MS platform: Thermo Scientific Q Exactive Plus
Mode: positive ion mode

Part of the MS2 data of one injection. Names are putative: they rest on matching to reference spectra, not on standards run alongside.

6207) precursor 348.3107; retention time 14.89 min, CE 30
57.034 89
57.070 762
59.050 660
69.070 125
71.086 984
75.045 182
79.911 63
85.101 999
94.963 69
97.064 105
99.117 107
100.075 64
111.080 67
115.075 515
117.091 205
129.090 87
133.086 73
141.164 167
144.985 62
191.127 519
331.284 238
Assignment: The ion is C19H42NO4+.
Peaks:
- m/z 57.034 C3H5O+
- m/z 57.070 C4H9+
- m/z 59.050 C3H7O+
- m/z 69.070 C5H9+
- m/z 71.086 C5H11+
- m/z 75.045 C3H7O2+
- m/z 85.101 C6H13+
- m/z 97.064 C6H9O+
- m/z 99.117 C7H15+
- m/z 111.080 C7H11O+
- m/z 115.075 C6H11O2+
- m/z 117.091 C6H13O2+
- m/z 129.090 C7H13O2+
- m/z 141.164 C10H21+
- m/z 191.127 C9H19O4+
- m/z 331.284 C19H39O4+ (loss of NH3)

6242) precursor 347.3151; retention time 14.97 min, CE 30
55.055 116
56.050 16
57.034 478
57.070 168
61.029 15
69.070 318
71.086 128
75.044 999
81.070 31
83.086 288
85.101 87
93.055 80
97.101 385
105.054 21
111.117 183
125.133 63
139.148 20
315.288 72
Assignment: The ion is C20H43O4+.
Peaks:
- m/z 55.055 C4H7+
- m/z 57.034 C3H5O+
- m/z 57.070 C4H9+
- m/z 69.070 C5H9+
- m/z 71.086 C5H11+
- m/z 75.044 C3H7O2+
- m/z 83.086 C6H11+
- m/z 85.101 C6H13+
- m/z 93.055 C3H9O3+
- m/z 97.101 C7H13+
- m/z 111.117 C8H15+
- m/z 125.133 C9H17+
- m/z 315.288 C19H39O3+ (loss of CH4O)

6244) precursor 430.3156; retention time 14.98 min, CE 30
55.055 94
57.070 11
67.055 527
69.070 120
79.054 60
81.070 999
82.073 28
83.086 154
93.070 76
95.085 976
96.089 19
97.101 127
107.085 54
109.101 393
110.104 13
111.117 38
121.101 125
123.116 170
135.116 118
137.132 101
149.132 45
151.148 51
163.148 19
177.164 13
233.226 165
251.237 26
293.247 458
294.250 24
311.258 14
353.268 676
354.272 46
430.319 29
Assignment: Ion formula probably C23H44NO6+.
Peaks:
- m/z 55.055 C4H7+
- m/z 67.055 C5H7+
- m/z 69.070 C5H9+
- m/z 79.054 C6H7+
- m/z 81.070 C6H9+
- m/z 83.086 C6H11+
- m/z 93.070 C7H9+
- m/z 95.085 C7H11+
- m/z 97.101 C7H13+
- m/z 107.085 C8H11+
- m/z 109.101 C8H13+
- m/z 121.101 C9H13+
- m/z 123.116 C9H15+
- m/z 135.116 C10H15+
- m/z 137.132 C10H17+
- m/z 149.132 C11H17+
- m/z 151.148 C11H19+
- m/z 233.226 C17H29+
- m/z 293.247 C19H33O2+
- m/z 353.268 C21H37O4+ (loss of C2H7NO2)
- m/z 430.319 C23H44NO6+ (precursor)

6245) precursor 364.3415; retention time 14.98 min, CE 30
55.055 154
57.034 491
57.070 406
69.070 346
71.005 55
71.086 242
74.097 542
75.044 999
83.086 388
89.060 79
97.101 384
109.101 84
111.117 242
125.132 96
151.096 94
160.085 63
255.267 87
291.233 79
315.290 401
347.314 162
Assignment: The ion is C20H46NO4+.
Peaks:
- m/z 55.055 C4H7+
- m/z 57.034 C3H5O+
- m/z 57.070 C4H9+
- m/z 69.070 C5H9+
- m/z 71.086 C5H11+
- m/z 75.044 C3H7O2+
- m/z 83.086 C6H11+
- m/z 97.101 C7H13+
- m/z 109.101 C8H13+
- m/z 111.117 C8H15+
- m/z 125.132 C9H17+
- m/z 151.096 C6H15O4+
- m/z 315.290 C19H39O3+ (loss of CH7NO)
- m/z 347.314 C20H43O4+ (loss of NH3)

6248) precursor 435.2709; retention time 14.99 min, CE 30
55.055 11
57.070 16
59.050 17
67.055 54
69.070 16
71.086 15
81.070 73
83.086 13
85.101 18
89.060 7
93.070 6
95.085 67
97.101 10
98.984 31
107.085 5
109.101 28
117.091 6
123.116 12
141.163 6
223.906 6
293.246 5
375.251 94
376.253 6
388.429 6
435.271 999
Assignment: Ion C23H40NaO6+, likely [M+Na]+ of C23H40O6; structure open.
Structure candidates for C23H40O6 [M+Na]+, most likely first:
- 2,4-diacetyloxyheptadec-16-enyl acetate, C=CCCCCCCCCCCCC(CC(COC(C)=O)OC(C)=O)OC(C)=O 0.23
- something else 0.77
Peaks:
- m/z 55.055 C4H7+
- m/z 57.070 C4H9+
- m/z 59.050 C3H7O+
- m/z 67.055 C5H7+
- m/z 69.070 C5H9+
- m/z 71.086 C5H11+
- m/z 81.070 C6H9+
- m/z 83.086 C6H11+
- m/z 85.101 C6H13+
- m/z 93.070 C7H9+
- m/z 95.085 C7H11+
- m/z 97.101 C7H13+
- m/z 107.085 C8H11+
- m/z 109.101 C8H13+
- m/z 117.091 C6H13O2+
- m/z 123.116 C9H15+
- m/z 141.163 C10H21+
- m/z 293.246 C19H33O2+
- m/z 375.251 C21H36NaO4+ (loss of C2H4O2)
- m/z 435.271 C23H40NaO6+ (precursor)

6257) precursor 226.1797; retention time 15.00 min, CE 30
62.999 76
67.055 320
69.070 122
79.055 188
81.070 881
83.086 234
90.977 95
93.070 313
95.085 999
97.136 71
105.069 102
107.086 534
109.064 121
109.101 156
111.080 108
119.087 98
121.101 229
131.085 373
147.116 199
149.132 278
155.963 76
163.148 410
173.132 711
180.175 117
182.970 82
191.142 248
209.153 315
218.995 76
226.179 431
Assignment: The ion is C13H24NO2+.
Peaks:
- m/z 67.055 C5H7+
- m/z 69.070 C5H9+
- m/z 79.055 C6H7+
- m/z 81.070 C6H9+
- m/z 83.086 C6H11+
- m/z 93.070 C7H9+
- m/z 95.085 C7H11+
- m/z 105.069 C8H9+
- m/z 107.086 C8H11+
- m/z 109.064 C7H9O+
- m/z 109.101 C8H13+
- m/z 111.080 C7H11O+
- m/z 121.101 C9H13+
- m/z 131.085 C10H11+ (loss of C3H13NO2)
- m/z 147.116 C11H15+ (loss of C2H9NO2)
- m/z 149.132 C11H17+ (loss of C2H7NO2)
- m/z 163.148 C12H19+ (loss of CH5NO2)
- m/z 173.132 C13H17+ (loss of 2 H2O + NH3)
- m/z 180.175 C12H22N+ (loss of CH2O2)
- m/z 191.142 C13H19O+ (loss of H2O + NH3)
- m/z 209.153 C13H21O2+ (loss of NH3)
- m/z 226.179 C13H24NO2+ (precursor)

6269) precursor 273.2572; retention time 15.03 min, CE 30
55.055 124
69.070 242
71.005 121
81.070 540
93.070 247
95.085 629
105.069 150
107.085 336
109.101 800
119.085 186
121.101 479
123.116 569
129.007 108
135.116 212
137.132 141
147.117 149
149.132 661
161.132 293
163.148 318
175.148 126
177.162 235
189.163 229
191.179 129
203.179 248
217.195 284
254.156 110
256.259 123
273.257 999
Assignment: The ion is C20H33+.
Peaks:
- m/z 55.055 C4H7+
- m/z 69.070 C5H9+
- m/z 81.070 C6H9+
- m/z 93.070 C7H9+
- m/z 95.085 C7H11+
- m/z 105.069 C8H9+
- m/z 107.085 C8H11+
- m/z 109.101 C8H13+
- m/z 119.085 C9H11+
- m/z 121.101 C9H13+
- m/z 123.116 C9H15+
- m/z 135.116 C10H15+
- m/z 137.132 C10H17+
- m/z 147.117 C11H15+
- m/z 149.132 C11H17+
- m/z 161.132 C12H17+
- m/z 163.148 C12H19+
- m/z 175.148 C13H19+ (loss of C7H14)
- m/z 189.163 C14H21+ (loss of C6H12)
- m/z 191.179 C14H23+ (loss of C6H10)
- m/z 203.179 C15H23+ (loss of C5H10)
- m/z 217.195 C16H25+ (loss of C4H8)
- m/z 273.257 C20H33+ (precursor)

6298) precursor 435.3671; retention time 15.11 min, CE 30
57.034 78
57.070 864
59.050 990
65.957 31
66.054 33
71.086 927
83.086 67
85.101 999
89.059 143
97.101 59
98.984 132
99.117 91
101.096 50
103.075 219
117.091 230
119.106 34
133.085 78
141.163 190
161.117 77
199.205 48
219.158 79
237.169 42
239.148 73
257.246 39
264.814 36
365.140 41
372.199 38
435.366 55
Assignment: Ion C24H51O6+, likely [M+H]+ of C24H50O6; structure open. Likely class: Organooxygen compounds.
Peaks:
- m/z 57.034 C3H5O+
- m/z 57.070 C4H9+
- m/z 59.050 C3H7O+
- m/z 71.086 C5H11+
- m/z 83.086 C6H11+
- m/z 85.101 C6H13+
- m/z 97.101 C7H13+
- m/z 99.117 C7H15+
- m/z 101.096 C6H13O+
- m/z 103.075 C5H11O2+
- m/z 117.091 C6H13O2+
- m/z 141.163 C10H21+
- m/z 161.117 C8H17O3+
- m/z 199.205 C13H27O+
- m/z 219.158 C11H23O4+
- m/z 237.169 C11H25O5+
- m/z 239.148 C10H23O6+
- m/z 435.366 C24H51O6+ (precursor)

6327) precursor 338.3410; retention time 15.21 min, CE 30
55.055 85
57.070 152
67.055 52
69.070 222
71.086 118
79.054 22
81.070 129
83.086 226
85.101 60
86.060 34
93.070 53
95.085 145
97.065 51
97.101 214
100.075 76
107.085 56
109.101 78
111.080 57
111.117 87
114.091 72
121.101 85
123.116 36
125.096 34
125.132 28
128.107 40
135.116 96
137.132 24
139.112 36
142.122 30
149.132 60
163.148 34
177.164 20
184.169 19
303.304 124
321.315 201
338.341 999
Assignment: The ion is C22H44NO+. Likely class: Fatty Acyls.
Peaks:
- m/z 55.055 C4H7+
- m/z 57.070 C4H9+
- m/z 67.055 C5H7+
- m/z 69.070 C5H9+
- m/z 71.086 C5H11+
- m/z 79.054 C6H7+
- m/z 81.070 C6H9+
- m/z 83.086 C6H11+
- m/z 85.101 C6H13+
- m/z 86.060 C4H8NO+
- m/z 93.070 C7H9+
- m/z 95.085 C7H11+
- m/z 97.065 C6H9O+
- m/z 97.101 C7H13+
- m/z 100.075 C5H10NO+
- m/z 107.085 C8H11+
- m/z 109.101 C8H13+
- m/z 111.080 C7H11O+
- m/z 111.117 C8H15+
- m/z 114.091 C6H12NO+
- m/z 121.101 C9H13+
- m/z 123.116 C9H15+
- m/z 125.096 C8H13O+
- m/z 125.132 C9H17+
- m/z 128.107 C7H14NO+
- m/z 135.116 C10H15+
- m/z 137.132 C10H17+
- m/z 139.112 C9H15O+
- m/z 142.122 C8H16NO+
- m/z 149.132 C11H17+
- m/z 163.148 C12H19+
- m/z 177.164 C13H21+
- m/z 184.169 C11H22NO+
- m/z 303.304 C22H39+ (loss of H2O + NH3)
- m/z 321.315 C22H41O+ (loss of NH3)
- m/z 338.341 C22H44NO+ (precursor)

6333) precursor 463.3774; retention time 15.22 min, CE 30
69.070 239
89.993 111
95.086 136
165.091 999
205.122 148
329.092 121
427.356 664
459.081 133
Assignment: Ion C29H51O4+, likely [M+H]+ of C29H50O4; structure open. Likely class: Prenol lipids.
Structure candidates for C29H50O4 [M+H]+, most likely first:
- Cc1c(C)c2c(c(C)c1O)CCC(C)(CCCC(C)CCCC(C)(O)CCCC(C)(C)O)O2 0.45
- Cc1c(C)c2c(c(C)c1O)CCC(C)(CCCC(C)CC(O)CC(C)CCCC(C)(C)O)O2 0.07
- CC1=C(C)C(=O)C(CCC(C)(O)CCCC(C)CCCC(C)CCCC(C)CO)=C(C)C1=O 0.04
- something else 0.44
Peaks:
- m/z 69.070 C5H9+
- m/z 95.086 C7H11+
- m/z 165.091 C10H13O2+
- m/z 205.122 C13H17O2+
- m/z 427.356 C29H47O2+ (loss of 2 H2O)

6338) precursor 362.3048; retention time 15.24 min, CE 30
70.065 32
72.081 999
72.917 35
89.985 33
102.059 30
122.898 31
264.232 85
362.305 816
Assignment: The ion is C23H40NO2+. Likely class: Pyrrolidines.
Peaks:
- m/z 72.081 C4H10N+
- m/z 264.232 C17H30NO+ (loss of C6H10O)
- m/z 362.305 C23H40NO2+ (precursor)

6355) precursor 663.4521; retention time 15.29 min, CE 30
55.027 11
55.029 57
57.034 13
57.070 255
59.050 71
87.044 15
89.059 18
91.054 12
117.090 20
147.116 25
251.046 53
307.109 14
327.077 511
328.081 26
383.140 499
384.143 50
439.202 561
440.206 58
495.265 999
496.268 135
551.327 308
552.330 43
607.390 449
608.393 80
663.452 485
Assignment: Formula C42H63O4P, ion [M+H]+. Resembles Tris(2,4-di-tert-butylphenyl)phosphate (O(c1ccc(C(C)(C)C)cc1C(C)(C)C)P(=O)(Oc1ccc(C(C)(C)C)cc1C(C)(C)C)Oc1ccc(C(C)(C)C)cc1C(C)(C)C) but not peak for peak; possibly an isomer. Compound class: Organic acids and derivatives > Organic phosphoric acids and derivatives.
Peaks:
- m/z 327.077 C18H16O4P+
- m/z 383.140 C22H24O4P+
- m/z 439.202 C26H32O4P+
- m/z 495.265 C30H40O4P+
- m/z 551.327 C34H48O4P+
- m/z 607.390 C38H56O4P+ (loss of C4H8)
- m/z 663.452 C42H64O4P+ (precursor)
